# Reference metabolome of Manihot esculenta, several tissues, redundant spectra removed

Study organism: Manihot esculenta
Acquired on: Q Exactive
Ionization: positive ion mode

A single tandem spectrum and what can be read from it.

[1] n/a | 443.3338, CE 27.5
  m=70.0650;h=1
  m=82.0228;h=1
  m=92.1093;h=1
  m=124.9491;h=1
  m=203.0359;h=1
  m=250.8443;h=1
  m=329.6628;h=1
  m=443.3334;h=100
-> No annotation.
